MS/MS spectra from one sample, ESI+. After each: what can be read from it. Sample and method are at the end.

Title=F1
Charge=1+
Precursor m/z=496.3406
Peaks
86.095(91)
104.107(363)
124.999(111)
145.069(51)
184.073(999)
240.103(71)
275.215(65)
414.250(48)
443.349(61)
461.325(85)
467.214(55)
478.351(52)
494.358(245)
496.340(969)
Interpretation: Fragments are those of a lysophosphatidylcholine. Mass fits LPC 16:0, C24H50NO7P, as [M+H]+. Elutes at 8.6 min.
Annotated peaks: 496.340 C24H51NO7P+ (precursor) | 184.073 C5H15NO4P+ | 124.999 C2H6O4P+ | 104.107 C5H14NO+ | 86.095 C5H12N+

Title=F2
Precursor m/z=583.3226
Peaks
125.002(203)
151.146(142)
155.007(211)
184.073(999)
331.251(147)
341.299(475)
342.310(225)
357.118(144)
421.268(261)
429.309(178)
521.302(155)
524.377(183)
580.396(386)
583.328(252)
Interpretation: No confident match or formula. Elutes at 8.7 min.

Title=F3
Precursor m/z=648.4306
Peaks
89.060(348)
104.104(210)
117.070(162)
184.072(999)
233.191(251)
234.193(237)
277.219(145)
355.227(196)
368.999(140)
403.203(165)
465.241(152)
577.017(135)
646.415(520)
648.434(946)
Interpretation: No annotation. Elutes at 8.8 min.

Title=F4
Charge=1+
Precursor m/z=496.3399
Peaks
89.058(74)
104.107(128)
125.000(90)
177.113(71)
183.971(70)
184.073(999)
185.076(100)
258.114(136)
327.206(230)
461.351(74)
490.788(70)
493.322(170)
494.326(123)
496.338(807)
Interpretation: Level 3: LPC 16:0 | C24H50NO7P | [M+H]+. Elutes at 8.8 min.
Annotated peaks: 496.338 C24H51NO7P+ (precursor) | 184.073 C5H15NO4P+ | 125.000 C2H6O4P+ | 104.107 C5H14NO+

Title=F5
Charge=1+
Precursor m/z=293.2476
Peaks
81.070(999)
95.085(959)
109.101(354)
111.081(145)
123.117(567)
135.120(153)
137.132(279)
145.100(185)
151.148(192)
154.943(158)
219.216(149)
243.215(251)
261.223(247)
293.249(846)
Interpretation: Composition C19H33O2+; not identified further. Estimated probability 1.00. Elutes at 8.9 min.
Annotated peaks: 293.249 C19H33O2+ (precursor) | 151.148 C11H19+ | 145.100 C11H13+ | 137.132 C10H17+ | 123.117 C9H15+ | 111.081 C7H11O+ | 109.101 C8H13+ | 95.085 C7H11+ | 81.070 C6H9+

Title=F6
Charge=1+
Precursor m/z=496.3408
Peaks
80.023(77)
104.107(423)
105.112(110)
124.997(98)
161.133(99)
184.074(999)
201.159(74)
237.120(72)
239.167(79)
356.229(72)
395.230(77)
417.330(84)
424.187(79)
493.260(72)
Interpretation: [M+H]+ of LPC 16:0, C24H50NO7P (rule-based lipid annotation). Elutes at 8.9 min.
Annotated peaks: 184.074 C5H15NO4P+ | 161.133 C12H17+ | 104.107 C5H14NO+

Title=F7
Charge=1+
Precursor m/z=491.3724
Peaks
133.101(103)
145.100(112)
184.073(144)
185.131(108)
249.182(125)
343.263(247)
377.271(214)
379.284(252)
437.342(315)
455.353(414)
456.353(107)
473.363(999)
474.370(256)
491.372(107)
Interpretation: Composition C30H51O5+; not identified further. Estimated probability 0.99. Elutes at 9.0 min.
Annotated peaks: 491.372 C30H51O5+ (precursor) | 474.370 C30H50O4+• | 473.363 C30H49O4+ | 437.342 C30H45O2+ | 379.284 C23H39O4+ | 343.263 C23H35O2+ | 185.131 C14H17+ | 184.073 C9H12O4+• | 133.101 C10H13+

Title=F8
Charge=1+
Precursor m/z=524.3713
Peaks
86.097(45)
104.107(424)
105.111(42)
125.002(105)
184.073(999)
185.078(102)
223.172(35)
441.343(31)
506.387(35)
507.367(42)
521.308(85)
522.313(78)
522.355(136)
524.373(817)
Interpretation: [M+H]+ of LPC 18:0, C26H54NO7P (rule-based lipid annotation). Branching and the place of the chain on the backbone are not determined. Elutes at 9.1 min.
Annotated peaks: 524.373 C26H55NO7P+ (precursor) | 184.073 C5H15NO4P+ | 104.107 C5H14NO+ | 86.097 C5H12N+

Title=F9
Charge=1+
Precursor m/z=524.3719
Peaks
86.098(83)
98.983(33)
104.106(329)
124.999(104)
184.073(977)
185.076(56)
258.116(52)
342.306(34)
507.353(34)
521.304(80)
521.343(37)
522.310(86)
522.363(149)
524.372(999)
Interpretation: LPC 18:0, C26H54NO7P, [M+H]+; lysophosphatidylcholine by its class-specific fragments. The spectrum gives chain length, not branching or attachment site. Elutes at 9.1 min.
Annotated peaks: 524.372 C26H55NO7P+ (precursor) | 184.073 C5H15NO4P+ | 104.106 C5H14NO+

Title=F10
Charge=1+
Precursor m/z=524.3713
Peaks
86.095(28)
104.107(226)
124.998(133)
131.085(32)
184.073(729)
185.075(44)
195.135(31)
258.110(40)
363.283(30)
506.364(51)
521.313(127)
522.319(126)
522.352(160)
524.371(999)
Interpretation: Fragments are those of a lysophosphatidylcholine. Mass fits LPC 18:0, C26H54NO7P, as [M+H]+. Elutes at 9.1 min.
Annotated peaks: 524.371 C26H55NO7P+ (precursor) | 258.110 C8H21NO6P+ | 184.073 C5H15NO4P+ | 131.085 C10H11+ | 104.107 C5H14NO+

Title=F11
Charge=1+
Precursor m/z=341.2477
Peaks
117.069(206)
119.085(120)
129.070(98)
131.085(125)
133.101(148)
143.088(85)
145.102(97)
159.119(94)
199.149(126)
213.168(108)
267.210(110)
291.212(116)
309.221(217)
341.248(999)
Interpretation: Composition C23H33O2+; not identified further. Estimated probability 1.00. Elutes at 9.1 min.
Annotated peaks: 341.248 C23H33O2+ (precursor) | 309.221 C22H29O+ | 267.210 C20H27+ | 199.149 C15H19+ | 145.102 C11H13+ | 133.101 C10H13+ | 131.085 C10H11+ | 129.070 C10H9+ | 119.085 C9H11+ | 117.069 C9H9+

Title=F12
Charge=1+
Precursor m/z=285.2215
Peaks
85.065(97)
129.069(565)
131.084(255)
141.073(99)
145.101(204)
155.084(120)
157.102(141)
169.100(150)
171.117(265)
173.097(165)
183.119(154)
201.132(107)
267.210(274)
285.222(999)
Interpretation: Composition C20H29O+; not identified further. Estimated probability 0.98. Elutes at 9.2 min.
Annotated peaks: 285.222 C20H29O+ (precursor) | 267.210 C20H27+ | 173.097 C12H13O+ | 171.117 C13H15+ | 145.101 C11H13+ | 129.069 C10H9+ | 85.065 C5H9O+

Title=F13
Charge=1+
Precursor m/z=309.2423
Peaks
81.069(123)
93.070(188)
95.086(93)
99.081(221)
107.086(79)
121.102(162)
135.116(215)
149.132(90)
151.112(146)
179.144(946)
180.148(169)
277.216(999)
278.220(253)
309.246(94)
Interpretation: Composition C19H33O3+; not identified further. Estimated probability 1.00. Elutes at 9.5 min.
Annotated peaks: 277.216 C18H29O2+ | 151.112 C10H15O+ | 149.132 C11H17+ | 135.116 C10H15+ | 99.081 C6H11O+ | 93.070 C7H9+ | 81.069 C6H9+

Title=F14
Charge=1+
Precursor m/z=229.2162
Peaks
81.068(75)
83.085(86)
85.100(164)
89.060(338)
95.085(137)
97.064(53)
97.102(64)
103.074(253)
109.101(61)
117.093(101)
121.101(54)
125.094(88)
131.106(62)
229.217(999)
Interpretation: Likely formula C14H28O2 ([M+H]+, ion C14H29O2+). Likely class: Fatty Acyls. Estimated probability 0.96. Elutes at 9.5 min.
Ranked candidates for C14H28O2 [M+H]+: Ethyl dodecanoate, CCCCCCCCCCCC(=O)OCC: 8% | Myristic acid, CCCCCCCCCCCCCC(=O)O: 7% | none of these: 85%
Annotated peaks: 229.217 C14H29O2+ (precursor) | 131.106 C7H15O2+ | 121.101 C9H13+ | 109.101 C8H13+ | 103.074 C5H11O2+ | 97.102 C7H13+ | 97.064 C6H9O+ | 95.085 C7H11+ | 85.100 C6H13+ | 83.085 C6H11+

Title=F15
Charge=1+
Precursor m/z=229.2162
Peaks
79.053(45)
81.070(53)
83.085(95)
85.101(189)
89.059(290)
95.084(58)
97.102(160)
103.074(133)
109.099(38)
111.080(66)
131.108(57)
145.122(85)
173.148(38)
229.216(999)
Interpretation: Composition C14H29O2+; not identified further. Estimated probability 1.00. Elutes at 9.5 min.
Annotated peaks: 229.216 C14H29O2+ (precursor) | 145.122 C8H17O2+ | 111.080 C7H11O+ | 103.074 C5H11O2+ | 97.102 C7H13+ | 85.101 C6H13+ | 83.085 C6H11+ | 81.070 C6H9+

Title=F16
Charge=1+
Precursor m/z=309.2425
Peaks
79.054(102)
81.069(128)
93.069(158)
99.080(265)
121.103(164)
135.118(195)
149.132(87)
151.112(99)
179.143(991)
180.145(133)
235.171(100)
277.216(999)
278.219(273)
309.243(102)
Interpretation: Composition C19H33O3+; not identified further. Likely class: Fatty Acyls. Estimated probability 1.00. Elutes at 9.5 min.
Annotated peaks: 309.243 C19H33O3+ (precursor) | 277.216 C18H29O2+ | 179.143 C12H19O+ | 151.112 C10H15O+ | 149.132 C11H17+ | 99.080 C6H11O+ | 93.069 C7H9+ | 81.069 C6H9+ | 79.054 C6H7+

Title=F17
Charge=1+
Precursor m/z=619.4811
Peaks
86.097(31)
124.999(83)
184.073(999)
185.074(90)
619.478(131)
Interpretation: Lipid: SM 28:1;O2 (C33H67N2O6P, [M+H]+). Elutes at 9.6 min.
Annotated peaks: 619.478 C33H68N2O6P+ (precursor) | 184.073 C5H15NO4P+

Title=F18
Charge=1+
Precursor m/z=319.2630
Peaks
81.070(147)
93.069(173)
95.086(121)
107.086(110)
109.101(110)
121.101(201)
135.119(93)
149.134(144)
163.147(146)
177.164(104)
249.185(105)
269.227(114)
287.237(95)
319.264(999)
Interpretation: Composition C21H35O2+; not identified further. Estimated probability 1.00. Elutes at 9.6 min.
Annotated peaks: 319.264 C21H35O2+ (precursor) | 287.237 C20H31O+ | 269.227 C20H29+ | 249.185 C16H25O2+ | 177.164 C13H21+ | 163.147 C12H19+ | 121.101 C9H13+ | 109.101 C8H13+ | 107.086 C8H11+ | 95.086 C7H11+ | 81.070 C6H9+

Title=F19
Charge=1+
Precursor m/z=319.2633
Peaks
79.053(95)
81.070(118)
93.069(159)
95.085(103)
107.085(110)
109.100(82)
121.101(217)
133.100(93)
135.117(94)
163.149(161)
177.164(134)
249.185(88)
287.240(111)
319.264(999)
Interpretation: Composition C21H35O2+; not identified further. Estimated probability 1.00. Elutes at 9.6 min.
Annotated peaks: 319.264 C21H35O2+ (precursor) | 249.185 C16H25O2+ | 177.164 C13H21+ | 135.117 C10H15+ | 133.100 C10H13+ | 121.101 C9H13+ | 109.100 C8H13+ | 107.085 C8H11+ | 95.085 C7H11+ | 93.069 C7H9+ | 81.070 C6H9+ | 79.053 C6H7+

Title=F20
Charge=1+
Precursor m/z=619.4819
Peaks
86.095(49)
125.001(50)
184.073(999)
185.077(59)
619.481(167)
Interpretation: Fragments are those of a sphingomyelin. Mass fits SM 28:1;O2, C33H67N2O6P, as [M+H]+. Elutes at 9.6 min.
Annotated peaks: 619.481 C33H68N2O6P+ (precursor) | 184.073 C5H15NO4P+

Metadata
Organism or sample type: Homo sapiens
Acquired on: maXis 4G
Preparation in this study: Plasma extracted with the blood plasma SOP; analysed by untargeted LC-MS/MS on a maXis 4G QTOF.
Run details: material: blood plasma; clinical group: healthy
Title: Nobel twin study blood plasma
Keywords: blood, serum, twins, NAFLD, Cirrhosis
